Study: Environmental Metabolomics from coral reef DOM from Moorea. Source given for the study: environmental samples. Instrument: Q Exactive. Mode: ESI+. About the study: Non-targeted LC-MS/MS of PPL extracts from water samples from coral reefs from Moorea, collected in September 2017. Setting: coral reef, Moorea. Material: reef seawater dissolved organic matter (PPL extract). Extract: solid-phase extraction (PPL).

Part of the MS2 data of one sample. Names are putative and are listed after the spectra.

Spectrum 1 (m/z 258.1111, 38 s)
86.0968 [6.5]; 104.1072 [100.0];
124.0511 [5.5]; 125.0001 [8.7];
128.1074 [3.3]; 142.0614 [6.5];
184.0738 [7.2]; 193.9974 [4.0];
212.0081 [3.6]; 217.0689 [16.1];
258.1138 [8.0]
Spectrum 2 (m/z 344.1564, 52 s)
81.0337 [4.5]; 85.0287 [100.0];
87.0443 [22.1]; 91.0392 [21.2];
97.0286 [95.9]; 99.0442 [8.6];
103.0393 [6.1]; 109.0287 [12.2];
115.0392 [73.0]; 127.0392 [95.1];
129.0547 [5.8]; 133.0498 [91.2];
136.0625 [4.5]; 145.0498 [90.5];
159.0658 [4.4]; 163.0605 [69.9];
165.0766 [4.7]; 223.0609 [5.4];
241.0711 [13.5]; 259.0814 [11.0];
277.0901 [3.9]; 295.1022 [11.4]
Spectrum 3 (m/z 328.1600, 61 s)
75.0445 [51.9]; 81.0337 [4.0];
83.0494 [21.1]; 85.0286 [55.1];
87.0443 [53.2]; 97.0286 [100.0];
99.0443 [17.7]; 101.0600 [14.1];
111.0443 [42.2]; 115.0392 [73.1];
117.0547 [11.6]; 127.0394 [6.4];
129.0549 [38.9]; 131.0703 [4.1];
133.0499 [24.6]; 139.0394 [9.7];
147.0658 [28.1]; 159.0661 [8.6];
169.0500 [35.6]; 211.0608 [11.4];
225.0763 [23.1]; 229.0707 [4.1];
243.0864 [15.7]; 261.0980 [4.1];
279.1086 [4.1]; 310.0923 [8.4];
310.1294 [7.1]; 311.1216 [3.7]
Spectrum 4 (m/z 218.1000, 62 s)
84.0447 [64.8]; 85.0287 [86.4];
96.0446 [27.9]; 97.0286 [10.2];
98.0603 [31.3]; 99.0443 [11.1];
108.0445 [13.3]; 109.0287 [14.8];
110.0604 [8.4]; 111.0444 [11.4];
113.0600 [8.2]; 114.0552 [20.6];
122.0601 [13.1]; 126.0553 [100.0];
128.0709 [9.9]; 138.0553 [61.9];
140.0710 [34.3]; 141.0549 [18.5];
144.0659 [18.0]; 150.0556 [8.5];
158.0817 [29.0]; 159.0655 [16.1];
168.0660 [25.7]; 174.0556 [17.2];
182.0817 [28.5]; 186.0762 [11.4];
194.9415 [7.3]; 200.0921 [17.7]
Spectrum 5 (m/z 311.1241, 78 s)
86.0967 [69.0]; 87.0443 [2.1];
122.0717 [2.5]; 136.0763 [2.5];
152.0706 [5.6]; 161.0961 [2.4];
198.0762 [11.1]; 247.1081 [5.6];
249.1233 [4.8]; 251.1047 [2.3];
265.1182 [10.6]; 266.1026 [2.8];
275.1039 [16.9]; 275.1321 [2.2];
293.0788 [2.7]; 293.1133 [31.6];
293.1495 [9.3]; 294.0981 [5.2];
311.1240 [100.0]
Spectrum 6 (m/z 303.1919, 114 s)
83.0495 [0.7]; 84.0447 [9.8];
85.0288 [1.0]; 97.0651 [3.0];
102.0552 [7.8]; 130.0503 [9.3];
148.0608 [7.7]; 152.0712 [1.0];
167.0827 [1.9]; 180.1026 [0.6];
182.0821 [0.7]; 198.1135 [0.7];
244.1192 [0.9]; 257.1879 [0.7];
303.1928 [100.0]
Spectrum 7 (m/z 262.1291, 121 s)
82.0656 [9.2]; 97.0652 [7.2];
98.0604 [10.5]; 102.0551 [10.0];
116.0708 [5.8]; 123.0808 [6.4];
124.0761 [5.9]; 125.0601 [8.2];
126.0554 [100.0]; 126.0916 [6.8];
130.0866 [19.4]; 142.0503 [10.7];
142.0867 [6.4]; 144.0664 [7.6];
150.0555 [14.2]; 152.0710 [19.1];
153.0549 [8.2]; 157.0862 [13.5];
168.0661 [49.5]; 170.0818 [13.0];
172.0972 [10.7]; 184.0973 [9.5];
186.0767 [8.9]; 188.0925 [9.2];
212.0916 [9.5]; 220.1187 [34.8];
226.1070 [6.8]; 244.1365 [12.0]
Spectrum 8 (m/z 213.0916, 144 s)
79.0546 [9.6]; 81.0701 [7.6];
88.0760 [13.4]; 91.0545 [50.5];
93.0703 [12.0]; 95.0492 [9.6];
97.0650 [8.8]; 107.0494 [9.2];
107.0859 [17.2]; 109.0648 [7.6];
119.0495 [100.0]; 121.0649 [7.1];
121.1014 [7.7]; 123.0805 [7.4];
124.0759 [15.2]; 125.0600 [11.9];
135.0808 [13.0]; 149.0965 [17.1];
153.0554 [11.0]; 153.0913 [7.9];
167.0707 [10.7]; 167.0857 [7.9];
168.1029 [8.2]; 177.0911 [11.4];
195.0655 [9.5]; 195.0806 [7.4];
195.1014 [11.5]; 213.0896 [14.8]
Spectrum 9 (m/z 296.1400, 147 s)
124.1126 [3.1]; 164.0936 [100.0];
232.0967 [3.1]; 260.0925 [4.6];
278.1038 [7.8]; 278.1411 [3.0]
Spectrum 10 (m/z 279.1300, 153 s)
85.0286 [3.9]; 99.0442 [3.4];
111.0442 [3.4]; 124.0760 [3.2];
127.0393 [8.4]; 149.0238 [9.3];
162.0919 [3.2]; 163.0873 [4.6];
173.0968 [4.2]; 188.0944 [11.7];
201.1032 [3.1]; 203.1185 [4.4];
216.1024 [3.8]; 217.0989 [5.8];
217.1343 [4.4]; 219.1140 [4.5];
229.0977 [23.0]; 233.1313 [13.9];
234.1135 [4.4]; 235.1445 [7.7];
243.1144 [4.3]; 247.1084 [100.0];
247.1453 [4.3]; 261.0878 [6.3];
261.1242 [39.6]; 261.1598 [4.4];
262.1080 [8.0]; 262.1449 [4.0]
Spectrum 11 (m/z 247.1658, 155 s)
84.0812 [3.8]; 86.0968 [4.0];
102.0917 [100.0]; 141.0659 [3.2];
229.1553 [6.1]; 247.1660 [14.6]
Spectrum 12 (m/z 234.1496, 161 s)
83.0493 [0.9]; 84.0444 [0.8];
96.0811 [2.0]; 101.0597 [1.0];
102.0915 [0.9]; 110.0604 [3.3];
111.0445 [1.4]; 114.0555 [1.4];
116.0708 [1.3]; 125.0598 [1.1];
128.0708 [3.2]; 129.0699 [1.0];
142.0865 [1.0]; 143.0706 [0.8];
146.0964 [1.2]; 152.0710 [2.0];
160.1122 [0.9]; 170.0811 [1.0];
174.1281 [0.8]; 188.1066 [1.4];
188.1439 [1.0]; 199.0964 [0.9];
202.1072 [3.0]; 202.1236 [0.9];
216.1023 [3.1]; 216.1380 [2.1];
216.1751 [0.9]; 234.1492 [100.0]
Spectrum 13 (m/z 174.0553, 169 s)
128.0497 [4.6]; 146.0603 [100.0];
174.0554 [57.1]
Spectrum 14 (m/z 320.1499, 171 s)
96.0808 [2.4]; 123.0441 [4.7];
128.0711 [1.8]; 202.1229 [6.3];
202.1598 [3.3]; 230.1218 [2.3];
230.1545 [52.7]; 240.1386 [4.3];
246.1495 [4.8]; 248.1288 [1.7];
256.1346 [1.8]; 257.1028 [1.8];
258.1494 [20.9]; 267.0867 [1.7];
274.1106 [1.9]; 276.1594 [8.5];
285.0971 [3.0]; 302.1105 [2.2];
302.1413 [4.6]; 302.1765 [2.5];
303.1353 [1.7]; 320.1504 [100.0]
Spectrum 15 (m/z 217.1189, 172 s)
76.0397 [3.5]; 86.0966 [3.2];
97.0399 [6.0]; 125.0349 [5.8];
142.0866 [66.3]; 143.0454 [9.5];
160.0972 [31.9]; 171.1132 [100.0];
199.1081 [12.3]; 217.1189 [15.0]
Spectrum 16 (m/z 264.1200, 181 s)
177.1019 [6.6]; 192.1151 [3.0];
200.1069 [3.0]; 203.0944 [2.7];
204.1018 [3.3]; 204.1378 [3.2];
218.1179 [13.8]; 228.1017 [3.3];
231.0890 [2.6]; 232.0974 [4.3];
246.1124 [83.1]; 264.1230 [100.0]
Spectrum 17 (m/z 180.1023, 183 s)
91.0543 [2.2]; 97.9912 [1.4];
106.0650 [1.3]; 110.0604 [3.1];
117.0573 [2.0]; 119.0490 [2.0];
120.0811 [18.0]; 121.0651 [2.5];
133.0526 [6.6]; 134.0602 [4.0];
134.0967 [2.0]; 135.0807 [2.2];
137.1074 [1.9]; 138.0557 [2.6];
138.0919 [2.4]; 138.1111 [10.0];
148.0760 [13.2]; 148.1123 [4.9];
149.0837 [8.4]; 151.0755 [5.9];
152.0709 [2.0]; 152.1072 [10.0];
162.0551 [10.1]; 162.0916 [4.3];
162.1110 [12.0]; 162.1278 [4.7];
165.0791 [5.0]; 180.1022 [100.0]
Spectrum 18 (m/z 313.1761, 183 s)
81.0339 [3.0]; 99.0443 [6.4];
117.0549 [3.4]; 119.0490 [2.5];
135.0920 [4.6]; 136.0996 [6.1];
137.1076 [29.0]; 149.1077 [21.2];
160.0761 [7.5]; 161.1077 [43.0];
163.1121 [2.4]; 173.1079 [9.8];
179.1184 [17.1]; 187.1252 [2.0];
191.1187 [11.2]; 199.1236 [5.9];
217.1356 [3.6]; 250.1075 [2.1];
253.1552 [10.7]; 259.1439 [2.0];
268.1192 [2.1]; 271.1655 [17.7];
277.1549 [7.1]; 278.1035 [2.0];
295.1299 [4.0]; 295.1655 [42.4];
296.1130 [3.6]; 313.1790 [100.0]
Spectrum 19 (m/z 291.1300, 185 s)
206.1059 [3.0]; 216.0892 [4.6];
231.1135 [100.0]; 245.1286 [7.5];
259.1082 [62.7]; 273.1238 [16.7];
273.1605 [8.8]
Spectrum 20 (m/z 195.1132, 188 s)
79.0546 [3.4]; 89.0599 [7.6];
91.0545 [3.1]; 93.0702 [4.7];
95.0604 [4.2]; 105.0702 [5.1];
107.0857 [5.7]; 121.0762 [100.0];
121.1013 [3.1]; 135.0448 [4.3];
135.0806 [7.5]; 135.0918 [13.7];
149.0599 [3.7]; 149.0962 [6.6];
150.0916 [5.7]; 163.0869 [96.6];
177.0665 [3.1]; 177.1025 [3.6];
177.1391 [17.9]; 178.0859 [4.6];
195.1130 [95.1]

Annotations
1 (258.1111): Ion formula C8H21NO6P+; adduct and structure open.
Peak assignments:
86.0968 C5H12N+
104.1072 C5H14NO+
125.0001 C2H6O4P+
184.0738 C5H15NO4P+ (C3H6O2 lost)
2 (344.1564): C12H26NO10+; most likely C12H22O10 as [M+NH4]+. No structure assigned.
Peak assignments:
81.0337 C5H5O+
85.0287 C4H5O2+
87.0443 C4H7O2+
91.0392 C3H7O3+
97.0286 C5H5O2+
99.0442 C5H7O2+
103.0393 C4H7O3+
109.0287 C6H5O2+
115.0392 C5H7O3+
127.0392 C6H7O3+
129.0547 C6H9O3+
133.0498 C5H9O4+
145.0498 C6H9O4+
159.0658 C7H11O4+
163.0605 C6H11O5+
165.0766 C6H13O5+
241.0711 C11H13O6+
259.0814 C11H15O7+ (CH11NO3 lost)
295.1022 C11H19O9+ (CH7NO lost)
3 (328.1600): C12H26NO9+; most likely C12H22O9 as [M+NH4]+. No structure assigned.
Peak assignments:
75.0445 C3H7O2+
83.0494 C5H7O+
85.0286 C4H5O2+
87.0443 C4H7O2+
97.0286 C5H5O2+
99.0443 C5H7O2+
101.0600 C5H9O2+
111.0443 C6H7O2+
115.0392 C5H7O3+
117.0547 C5H9O3+
127.0394 C6H7O3+
129.0549 C6H9O3+
131.0703 C6H11O3+
133.0499 C5H9O4+
139.0394 C7H7O3+
147.0658 C6H11O4+
159.0661 C7H11O4+
169.0500 C8H9O4+
211.0608 C10H11O5+
225.0763 C11H13O5+
229.0707 C10H13O6+ (C2H13NO3 lost)
243.0864 C11H15O6+ (CH11NO3 lost)
261.0980 C11H17O7+ (CH9NO2 lost)
279.1086 C11H19O8+ (CH7NO lost)
4 (218.1000): Ion formula C7H17NNaO5+; adduct and structure open. This ion alone may not settle the call.
Peak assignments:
84.0447 C4H6NO+
85.0287 C4H5O2+
96.0446 C5H6NO+
97.0286 C5H5O2+
98.0603 C5H8NO+
99.0443 C5H7O2+
108.0445 C6H6NO+
109.0287 C6H5O2+
110.0604 C6H8NO+
111.0444 C6H7O2+
113.0600 C6H9O2+
114.0552 C5H8NO2+
122.0601 C7H8NO+ (H9NaO4 lost)
126.0553 C6H8NO2+ (CH9NaO3 lost)
128.0709 C6H10NO2+ (CH7NaO3 lost)
140.0710 C7H10NO2+ (H7NaO3 lost)
141.0549 C7H9O3+ (H8NNaO2 lost)
144.0659 C6H10NO3+ (CH7NaO2 lost)
158.0817 C7H12NO3+ (H5NaO2 lost)
159.0655 C7H11O4+ (H6NNaO lost)
5 (311.1241): C14H19N2O6+; most likely C14H18N2O6 as [M+H]+. No structure assigned.
Peak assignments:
86.0967 C5H12N+
152.0706 C8H10NO2+
198.0762 C9H12NO4+
247.1081 C13H15N2O3+ (CH2O2 + H2O lost)
249.1233 C13H17N2O3+ (CH2O3 lost)
265.1182 C13H17N2O4+ (CH2O2 lost)
266.1026 C13H16NO5+ (CH3NO lost)
275.1039 C14H15N2O4+ (2 H2O lost)
293.1133 C14H17N2O5+ (H2O lost)
294.0981 C14H16NO6+ (NH3 lost)
311.1240 precursor
6 (303.1919): Ion formula C14H27N2O5+; adduct and structure open.
Peak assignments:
83.0495 C5H7O+
84.0447 C4H6NO+
85.0288 C4H5O2+
97.0651 C6H9O+
102.0552 C4H8NO2+
130.0503 C5H8NO3+
148.0608 C5H10NO4+
152.0712 C8H10NO2+
198.1135 C10H16NO3+
244.1192 C11H18NO5+ (C3H9N lost)
303.1928 precursor
7 (262.1291): Ion formula C11H20NO6+; adduct and structure open.
Peak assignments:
82.0656 C5H8N+
97.0652 C6H9O+
98.0604 C5H8NO+
102.0551 C4H8NO2+
116.0708 C5H10NO2+
123.0808 C8H11O+
124.0761 C7H10NO+
125.0601 C7H9O2+
126.0554 C6H8NO2+
126.0916 C7H12NO+
130.0866 C6H12NO2+
142.0503 C6H8NO3+
142.0867 C7H12NO2+
144.0664 C6H10NO3+
150.0555 C8H8NO2+
152.0710 C8H10NO2+
153.0549 C8H9O3+
157.0862 C8H13O3+
168.0661 C8H10NO3+ (C3H10O3 lost)
170.0818 C8H12NO3+ (C3H8O3 lost)
172.0972 C8H14NO3+ (C3H6O3 lost)
184.0973 C9H14NO3+ (C2H6O3 lost)
186.0767 C8H12NO4+ (C3H8O2 lost)
188.0925 C8H14NO4+ (C3H6O2 lost)
212.0916 C10H14NO4+ (CH6O2 lost)
220.1187 C9H18NO5+ (C2H2O lost)
226.1070 C11H16NO4+ (2 H2O lost)
8 (213.0916): Ion formula C14H13O2+; adduct and structure open.
Peak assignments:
79.0546 C6H7+
81.0701 C6H9+
91.0545 C7H7+
93.0703 C7H9+
95.0492 C6H7O+
97.0650 C6H9O+
107.0494 C7H7O+
109.0648 C7H9O+
119.0495 C8H7O+ (C6H6O lost)
121.0649 C8H9O+ (C6H4O lost)
125.0600 C7H9O2+ (C7H4 lost)
167.0857 C13H11+ (CH2O2 lost)
195.0806 C14H11O+ (H2O lost)
213.0896 precursor
9 (296.1400): Unknown.
10 (279.1300): Unknown.
11 (247.1658): C11H23N2O4+; most likely C11H22N2O4 as [M+H]+. No structure assigned.
Peak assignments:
86.0968 C5H12N+
102.0917 C5H12NO+
229.1553 C11H21N2O3+ (H2O lost)
247.1660 precursor
12 (234.1496): Ion formula C14H20NO2+; adduct and structure open.
Peak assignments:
83.0493 C5H7O+
84.0444 C4H6NO+
96.0811 C6H10N+
101.0597 C5H9O2+
102.0915 C5H12NO+
110.0604 C6H8NO+
111.0445 C6H7O2+
114.0555 C5H8NO2+
116.0708 C5H10NO2+
125.0598 C7H9O2+
128.0708 C6H10NO2+
129.0699 C10H9+
142.0865 C7H12NO2+ (C7H8 lost)
146.0964 C10H12N+ (C4H8O2 lost)
152.0710 C8H10NO2+ (C6H10 lost)
160.1122 C11H14N+ (C3H6O2 lost)
174.1281 C12H16N+ (C2H4O2 lost)
188.1066 C12H14NO+ (C2H6O lost)
188.1439 C13H18N+ (CH2O2 lost)
202.1236 C13H16NO+ (CH4O lost)
216.1380 C14H18NO+ (H2O lost)
234.1492 precursor
13 (174.0553): C10H8NO2+; most likely C10H7NO2 as [M+H]+. No structure assigned.
Peak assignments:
128.0497 C9H6N+ (CH2O2 lost)
146.0603 C9H8NO+ (CO lost)
174.0554 precursor
Chance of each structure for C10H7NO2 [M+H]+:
2-quinolinecarboxylic acid, O=C(O)c1ccc2ccccc2n1, p=26%
other, p=74%
14 (320.1499): C17H22NO5+; most likely C17H21NO5 as [M+H]+. No structure assigned.
Peak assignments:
96.0808 C6H10N+
123.0441 C7H7O2+
202.1229 C13H16NO+
202.1598 C14H20N+
230.1545 C15H20NO+ (C2H2O4 lost)
240.1386 C16H18NO+ (CH4O4 lost)
246.1495 C15H20NO2+ (C2H2O3 lost)
258.1494 C16H20NO2+ (CH2O3 lost)
276.1594 C16H22NO3+ (CO2 lost)
320.1504 precursor
15 (217.1189): C9H17N2O4+; most likely C9H16N2O4 as [M+H]+. No structure assigned.
Peak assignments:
97.0399 C4H5N2O+
142.0866 C7H12NO2+ (C2H5NO2 lost)
143.0454 C5H7N2O3+ (C4H10O lost)
160.0972 C7H14NO3+ (C2H3NO lost)
171.1132 C8H15N2O2+ (CH2O2 lost)
199.1081 C9H15N2O3+ (H2O lost)
217.1189 precursor
16 (264.1200): No annotation.
17 (180.1023): Ion formula C10H14NO2+; adduct and structure open.
Peak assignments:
91.0543 C7H7+ (C3H7NO2 lost)
106.0650 C7H8N+ (C3H6O2 lost)
110.0604 C6H8NO+ (C4H6O lost)
117.0573 C8H7N+•
119.0490 C8H7O+ (C2H7NO lost)
120.0811 C8H10N+ (C2H4O2 lost)
121.0651 C8H9O+ (C2H5NO lost)
133.0526 C8H7NO+•
134.0602 C8H8NO+ (C2H6O lost)
134.0967 C9H12N+ (CH2O2 lost)
135.0807 C9H11O+ (CH3NO lost)
138.0557 C7H8NO2+ (C3H6 lost)
138.0919 C8H12NO+ (C2H2O lost)
148.0760 C9H10NO+ (CH4O lost)
149.0837 C9H11NO+•
151.0755 C9H11O2+ (CH3N lost)
152.0709 C8H10NO2+ (C2H4 lost)
152.1072 C9H14NO+ (CO lost)
162.0916 C10H12NO+ (H2O lost)
165.0791 C9H11NO2+•
180.1022 precursor
Chance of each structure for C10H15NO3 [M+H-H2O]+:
Desglymidodrine, COc1ccc(OC)c(C(O)CN)c1, p=30%
2-amino-1-(3,4-dimethoxyphenyl)ethanol, COc1ccc(C(O)CN)cc1OC, p=5%
other, p=65%
18 (313.1761): Unknown.
19 (291.1300): Not annotated.
20 (195.1132): Ion formula C10H15N2O2+; adduct and structure open.
Peak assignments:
93.0702 C7H9+
95.0604 C5H7N2+
105.0702 C8H9+ (C2H6N2O2 lost)
107.0857 C8H11+ (C2H4N2O2 lost)
121.0762 C7H9N2+ (C3H6O2 lost)
135.0448 C8H7O2+ (C2H8N2 lost)
135.0806 C9H11O+ (CH4N2O lost)
135.0918 C8H11N2+ (C2H4O2 lost)
150.0916 C9H12NO+ (CH3NO lost)
163.0869 C9H11N2O+ (CH4O lost)
178.0859 C10H12NO2+ (NH3 lost)
195.1130 precursor
